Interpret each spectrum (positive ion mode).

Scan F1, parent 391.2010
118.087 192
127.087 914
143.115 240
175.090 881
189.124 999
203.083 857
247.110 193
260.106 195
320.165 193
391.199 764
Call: C16H31N4O5S+; most likely C16H30N4O5S as [M+H]+. No structure assigned. Class: Polypeptides. Confidence 0.93. It comes off at 170 s.
Annotated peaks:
m/z 118.087 C5H12NO2+
m/z 127.087 C6H11N2O+
m/z 175.090 C7H15N2OS+
m/z 189.124 C8H17N2O3+
m/z 247.110 C10H19N2O3S+ (C6H12N2O2 lost)
m/z 260.106 C10H18N3O3S+ (C6H13NO2 lost)
m/z 320.165 C13H26N3O4S+ (C3H5NO lost)
m/z 391.199 C16H31N4O5S+ (precursor)

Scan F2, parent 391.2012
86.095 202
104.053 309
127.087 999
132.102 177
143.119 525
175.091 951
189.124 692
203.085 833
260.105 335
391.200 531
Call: C16H31N4O5S+; most likely C16H30N4O5S as [M+H]+. No structure assigned. Class: Polypeptides. Confidence 0.94. It comes off at 171 s.
Annotated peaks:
m/z 104.053 C4H10NS+
m/z 127.087 C6H11N2O+
m/z 132.102 C6H14NO2+
m/z 143.119 C7H15N2O+
m/z 175.091 C7H15N2OS+
m/z 189.124 C8H17N2O3+
m/z 260.105 C10H18N3O3S+ (C6H13NO2 lost)
m/z 391.200 C16H31N4O5S+ (precursor)

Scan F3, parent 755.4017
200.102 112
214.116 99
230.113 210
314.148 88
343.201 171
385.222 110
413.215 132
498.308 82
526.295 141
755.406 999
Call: Not annotated. It comes off at 161 s.

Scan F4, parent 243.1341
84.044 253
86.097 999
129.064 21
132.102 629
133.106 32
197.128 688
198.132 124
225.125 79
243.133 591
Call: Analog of Pyroglutamylvaline (CC(C)C(NC(=O)C1CCC(=O)N1)C(=O)O); mass difference +14.0157, +CH2. (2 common, 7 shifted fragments) That gives C11H18N2O4 ([M+H]+). Reads as one more CH2 (methylated form or homolog). The scaffold is a hypothesis. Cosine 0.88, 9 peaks. It comes off at 160 s.
Annotated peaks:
m/z 84.044 C4H6NO+ (C7H13NO3 lost)
m/z 86.097 C5H12N+ (C6H7NO4 lost)
m/z 132.102 C6H14NO2+ (C5H5NO2 lost)
m/z 197.128 C10H17N2O2+ (CH2O2 lost)
m/z 225.125 C11H17N2O3+ (H2O lost)
m/z 243.133 C11H19N2O4+ (precursor)

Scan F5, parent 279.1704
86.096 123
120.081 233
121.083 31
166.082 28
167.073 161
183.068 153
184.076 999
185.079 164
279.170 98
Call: Best formula C15H22N2O3 as [M+H]+; not identified further. It comes off at 171 s.
Annotated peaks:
m/z 86.096 C5H12N+ (C10H11NO3 lost)
m/z 120.081 C8H10N+ (C7H13NO3 lost)
m/z 167.073 C12H9N+•
m/z 183.068 C12H9NO+•
m/z 184.076 C12H10NO+ (C3H13NO2 lost)
m/z 279.170 C15H23N2O3+ (precursor)

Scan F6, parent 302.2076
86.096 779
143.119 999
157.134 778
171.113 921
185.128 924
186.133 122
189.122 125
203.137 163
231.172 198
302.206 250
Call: C14H28N3O4+; most likely C14H27N3O4 as [M+H]+. No structure assigned. Confidence 0.95. It comes off at 160 s.
Annotated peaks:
m/z 86.096 C5H12N+
m/z 143.119 C7H15N2O+ (C7H13NO3 lost)
m/z 157.134 C8H17N2O+ (C6H11NO3 lost)
m/z 171.113 C8H15N2O2+ (C6H13NO2 lost)
m/z 185.128 C9H17N2O2+ (C5H11NO2 lost)
m/z 231.172 C11H23N2O3+ (C3H5NO lost)
m/z 302.206 C14H28N3O4+ (precursor)
Structure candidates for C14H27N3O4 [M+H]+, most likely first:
17% Ala-Leu-Val, CC(C)CC(NC(=O)C(C)N)C(=O)NC(C(=O)O)C(C)C
9% Ala-Ile-Val, CCC(C)C(NC(=O)C(C)N)C(=O)NC(C(=O)O)C(C)C
3% Ala-Val-Leu, CC(C)CC(NC(=O)C(NC(=O)C(C)N)C(C)C)C(=O)O
71% none of these

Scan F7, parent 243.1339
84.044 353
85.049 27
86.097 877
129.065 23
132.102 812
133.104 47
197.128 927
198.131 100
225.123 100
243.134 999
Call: Ion formula C11H19N2O4+; adduct and structure open. Class: Carboxylic acids and derivatives. Confidence 1.00. It comes off at 161 s.
Annotated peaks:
m/z 84.044 C4H6NO+ (C7H13NO3 lost)
m/z 86.097 C5H12N+ (C6H7NO4 lost)
m/z 132.102 C6H14NO2+ (C5H5NO2 lost)
m/z 197.128 C10H17N2O2+ (CH2O2 lost)
m/z 225.123 C11H17N2O3+ (H2O lost)
m/z 243.134 C11H19N2O4+ (precursor)

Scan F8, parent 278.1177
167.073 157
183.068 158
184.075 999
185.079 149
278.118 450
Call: C18H16NO2+ fits the precursor and fragments; [M+H]+ of C18H15NO2. Structure not assigned. It comes off at 164 s.
Annotated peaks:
m/z 167.073 C12H9N+•
m/z 183.068 C12H9NO+•
m/z 184.075 C12H10NO+ (C6H6O lost)
m/z 278.118 C18H16NO2+ (precursor)

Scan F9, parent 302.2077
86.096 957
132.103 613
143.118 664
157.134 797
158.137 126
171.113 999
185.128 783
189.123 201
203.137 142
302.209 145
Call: C14H28N3O4+; most likely C14H27N3O4 as [M+H]+. No structure assigned. Confidence 0.94. It comes off at 159 s.
Annotated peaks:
m/z 86.096 C5H12N+
m/z 132.103 C6H14NO2+ (C8H14N2O2 lost)
m/z 143.118 C7H15N2O+ (C7H13NO3 lost)
m/z 157.134 C8H17N2O+ (C6H11NO3 lost)
m/z 171.113 C8H15N2O2+ (C6H13NO2 lost)
m/z 185.128 C9H17N2O2+ (C5H11NO2 lost)
m/z 189.123 C8H17N2O3+ (C6H11NO lost)
m/z 302.209 C14H28N3O4+ (precursor)
Structure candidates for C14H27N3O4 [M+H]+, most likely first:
17% Ala-Leu-Val, CC(C)CC(NC(=O)C(C)N)C(=O)NC(C(=O)O)C(C)C
9% Ala-Ile-Val, CCC(C)C(NC(=O)C(C)N)C(=O)NC(C(=O)O)C(C)C
3% Ala-Val-Leu, CC(C)CC(NC(=O)C(NC(=O)C(C)N)C(C)C)C(=O)O
71% none of these

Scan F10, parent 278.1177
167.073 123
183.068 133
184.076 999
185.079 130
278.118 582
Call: Formula only (level 4): C18H15NO2, [M+H]+. It comes off at 165 s.
Annotated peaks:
m/z 167.073 C12H9N+•
m/z 183.068 C12H9NO+•
m/z 184.076 C12H10NO+ (C6H6O lost)
m/z 278.118 C18H16NO2+ (precursor)

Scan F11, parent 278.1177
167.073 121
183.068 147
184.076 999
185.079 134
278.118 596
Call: Level 4: C18H15NO2 | [M+H]+. It comes off at 166 s.
Annotated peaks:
m/z 167.073 C12H9N+•
m/z 183.068 C12H9NO+•
m/z 184.076 C12H10NO+ (C6H6O lost)
m/z 278.118 C18H16NO2+ (precursor)

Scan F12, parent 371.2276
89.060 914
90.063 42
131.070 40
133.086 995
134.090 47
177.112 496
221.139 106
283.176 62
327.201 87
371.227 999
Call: Ion formula C16H35O9+; adduct and structure open. Class: Organooxygen compounds. Confidence 0.99. It comes off at 162 s.
Annotated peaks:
m/z 89.060 C4H9O2+
m/z 133.086 C6H13O3+
m/z 177.112 C8H17O4+ (C8H18O5 lost)
m/z 221.139 C10H21O5+ (C6H14O4 lost)
m/z 283.176 C12H27O7+ (C4H8O2 lost)
m/z 327.201 C14H31O8+ (C2H4O lost)
m/z 371.227 C16H35O9+ (precursor)

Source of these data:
Sample origin: Homo sapiens
Mass spectrometer: maXis
Preparation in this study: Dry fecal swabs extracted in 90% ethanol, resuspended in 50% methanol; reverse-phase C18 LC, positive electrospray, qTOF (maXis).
Study design: Untargeted LC-MS/MS metabolomics of fecal swab samples from a large citizen-science human gut cohort.
Sample: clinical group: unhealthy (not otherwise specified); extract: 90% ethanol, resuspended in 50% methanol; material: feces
Project: AmericanGut3K dataset
Keywords: Fecal
